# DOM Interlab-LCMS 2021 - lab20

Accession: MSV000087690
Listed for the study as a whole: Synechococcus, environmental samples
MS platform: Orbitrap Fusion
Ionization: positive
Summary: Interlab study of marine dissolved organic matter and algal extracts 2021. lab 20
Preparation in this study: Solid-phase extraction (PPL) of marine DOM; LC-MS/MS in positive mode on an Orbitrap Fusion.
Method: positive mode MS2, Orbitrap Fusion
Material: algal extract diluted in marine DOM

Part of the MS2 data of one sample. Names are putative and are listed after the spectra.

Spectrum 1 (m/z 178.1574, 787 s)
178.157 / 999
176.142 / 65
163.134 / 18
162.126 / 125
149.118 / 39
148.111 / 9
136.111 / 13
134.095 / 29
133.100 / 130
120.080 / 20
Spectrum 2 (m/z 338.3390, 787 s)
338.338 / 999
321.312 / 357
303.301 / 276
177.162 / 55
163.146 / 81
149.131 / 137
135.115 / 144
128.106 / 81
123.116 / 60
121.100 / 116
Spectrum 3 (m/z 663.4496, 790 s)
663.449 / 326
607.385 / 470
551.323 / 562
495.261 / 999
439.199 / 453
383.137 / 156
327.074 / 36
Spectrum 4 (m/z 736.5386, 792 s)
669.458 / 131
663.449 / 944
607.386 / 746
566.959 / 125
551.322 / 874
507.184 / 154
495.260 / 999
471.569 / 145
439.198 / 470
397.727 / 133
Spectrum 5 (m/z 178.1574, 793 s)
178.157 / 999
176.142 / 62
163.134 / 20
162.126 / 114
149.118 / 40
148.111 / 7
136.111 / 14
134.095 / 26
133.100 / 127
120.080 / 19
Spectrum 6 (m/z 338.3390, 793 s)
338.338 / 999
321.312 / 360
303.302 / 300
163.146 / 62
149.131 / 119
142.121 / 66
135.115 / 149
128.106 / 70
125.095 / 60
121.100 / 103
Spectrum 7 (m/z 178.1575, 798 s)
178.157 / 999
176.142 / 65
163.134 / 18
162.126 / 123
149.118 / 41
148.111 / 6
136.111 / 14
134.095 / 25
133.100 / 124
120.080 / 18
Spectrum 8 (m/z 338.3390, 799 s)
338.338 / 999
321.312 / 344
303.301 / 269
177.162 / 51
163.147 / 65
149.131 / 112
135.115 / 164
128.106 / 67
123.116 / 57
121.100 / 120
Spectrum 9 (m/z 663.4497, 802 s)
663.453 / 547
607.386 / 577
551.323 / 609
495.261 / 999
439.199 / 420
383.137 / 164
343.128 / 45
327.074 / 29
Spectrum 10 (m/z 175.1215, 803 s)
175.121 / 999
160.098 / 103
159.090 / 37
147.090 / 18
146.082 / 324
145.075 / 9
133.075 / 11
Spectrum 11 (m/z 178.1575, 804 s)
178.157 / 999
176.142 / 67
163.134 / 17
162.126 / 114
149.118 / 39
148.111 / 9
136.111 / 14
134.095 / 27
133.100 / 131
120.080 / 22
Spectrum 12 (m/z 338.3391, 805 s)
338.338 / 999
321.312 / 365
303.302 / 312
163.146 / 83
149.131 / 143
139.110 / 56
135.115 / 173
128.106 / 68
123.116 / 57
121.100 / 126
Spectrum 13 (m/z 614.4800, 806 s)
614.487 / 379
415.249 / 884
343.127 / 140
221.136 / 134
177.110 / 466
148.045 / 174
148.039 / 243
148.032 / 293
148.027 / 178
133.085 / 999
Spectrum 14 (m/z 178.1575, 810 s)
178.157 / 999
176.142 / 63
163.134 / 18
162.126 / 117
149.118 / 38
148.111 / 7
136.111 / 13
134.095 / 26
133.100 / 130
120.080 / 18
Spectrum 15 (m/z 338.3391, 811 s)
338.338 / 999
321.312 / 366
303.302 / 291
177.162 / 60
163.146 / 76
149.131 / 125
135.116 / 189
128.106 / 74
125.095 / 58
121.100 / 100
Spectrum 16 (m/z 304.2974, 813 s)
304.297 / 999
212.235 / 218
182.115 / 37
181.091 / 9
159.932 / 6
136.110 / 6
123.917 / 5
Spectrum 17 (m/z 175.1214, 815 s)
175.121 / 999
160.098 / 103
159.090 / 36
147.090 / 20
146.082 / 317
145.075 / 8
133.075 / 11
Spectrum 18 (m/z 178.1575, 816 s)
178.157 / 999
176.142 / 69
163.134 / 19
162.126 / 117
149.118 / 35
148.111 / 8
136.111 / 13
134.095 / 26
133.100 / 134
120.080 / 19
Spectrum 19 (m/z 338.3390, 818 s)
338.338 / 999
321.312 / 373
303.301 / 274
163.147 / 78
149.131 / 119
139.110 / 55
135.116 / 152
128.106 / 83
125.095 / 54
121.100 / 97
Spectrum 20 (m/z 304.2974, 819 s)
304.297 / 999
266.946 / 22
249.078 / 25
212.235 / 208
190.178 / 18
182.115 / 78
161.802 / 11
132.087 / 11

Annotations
1 (178.1574): Likely formula C12H19N ([M+H]+, ion C12H20N+). Class: Benzene and substituted derivatives.
Candidates for C12H19N [M+H]+, with the chance of each: 2,6-Diisopropylaniline, CC(C)c1cccc(C(C)C)c1N: 0.30; other: 0.70
2 (338.3390): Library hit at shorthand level: FA 22:1 amide | C22H43NO | [M+H]+.
3 (663.4496): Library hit: Tris(2,4-di-tert-butylphenyl)phosphate; C42H63O4P; [M+H]+; CC(C)(C)c1ccc(OP(=O)(Oc2ccc(C(C)(C)C)cc2C(C)(C)C)Oc2ccc(C(C)(C)C)cc2C(C)(C)C)c(C(C)(C)C)c1. Possibly an in-source product of 4.
4 (736.5386): Unknown.
5 (178.1574): The ion is C12H20N+.
6 (338.3390): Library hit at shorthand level: FA 22:1 amide | C22H43NO | [M+H]+.
7 (178.1575): Likely formula C12H19N ([M+H]+, ion C12H20N+). Class: Benzene and substituted derivatives. Confidence 0.97.
Candidates for C12H19N [M+H]+, with the chance of each: 2,6-Diisopropylaniline, CC(C)c1cccc(C(C)C)c1N: 0.30; other: 0.70
8 (338.3390): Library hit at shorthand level: FA 22:1 amide | C22H43NO | [M+H]+.
9 (663.4497): Level 2: Tris(2,4-di-tert-butylphenyl)phosphate | C42H63O4P | [M+H]+ | CC(C)(C)c1ccc(OP(=O)(Oc2ccc(C(C)(C)C)cc2C(C)(C)C)Oc2ccc(C(C)(C)C)cc2C(C)(C)C)c(C(C)(C)C)c1
10 (175.1215): Likely formula C11H14N2 ([M+H]+, ion C11H15N2+). Confidence 0.91.
Candidates, with the chance of each: 6-methyl-2-propyl-1H-benzimidazole, CCCc1nc2ccc(C)cc2[nH]1 as [M+H]+: 0.19; 1-ethyl-2,3-dimethylbenzimidazol-3-ium, CCn1c(C)[n+](C)c2ccccc21 as [M]+: 0.03; other: 0.78
11 (178.1575): Likely formula C12H19N ([M+H]+, ion C12H20N+). Class: Benzene and substituted derivatives.
Candidates for C12H19N [M+H]+, with the chance of each: 2,6-Diisopropylaniline, CC(C)c1cccc(C(C)C)c1N: 0.30; other: 0.70
12 (338.3391): FA 22:1 amide, C22H43NO, [M+H]+ (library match).
13 (614.4800): No annotation.
14 (178.1575): Likely formula C12H19N ([M+H]+, ion C12H20N+). Class: Benzene and substituted derivatives. Confidence 0.97.
Candidates for C12H19N [M+H]+, with the chance of each: 2,6-Diisopropylaniline, CC(C)c1cccc(C(C)C)c1N: 0.30; other: 0.70
15 (338.3391): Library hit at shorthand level: FA 22:1 amide | C22H43NO | [M+H]+. The chain is known only by its carbons and double bonds.
16 (304.2974): The ion is C21H38N+. Class: Benzene and substituted derivatives.
17 (175.1214): Likely formula C11H14N2 ([M+H]+, ion C11H15N2+). Confidence 0.91.
Candidates, with the chance of each: 6-methyl-2-propyl-1H-benzimidazole, CCCc1nc2ccc(C)cc2[nH]1 as [M+H]+: 0.19; 1-ethyl-2,3-dimethylbenzimidazol-3-ium, CCn1c(C)[n+](C)c2ccccc21 as [M]+: 0.03; other: 0.78
18 (178.1575): Likely formula C12H19N ([M+H]+, ion C12H20N+). Class: Benzene and substituted derivatives.
Candidates for C12H19N [M+H]+, with the chance of each: 2,6-Diisopropylaniline, CC(C)c1cccc(C(C)C)c1N: 0.30; other: 0.70
19 (338.3390): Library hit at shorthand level: FA 22:1 amide | C22H43NO | [M+H]+. The chain is known only by its carbons and double bonds.
20 (304.2974): The ion is C21H38N+. Confidence 0.99.
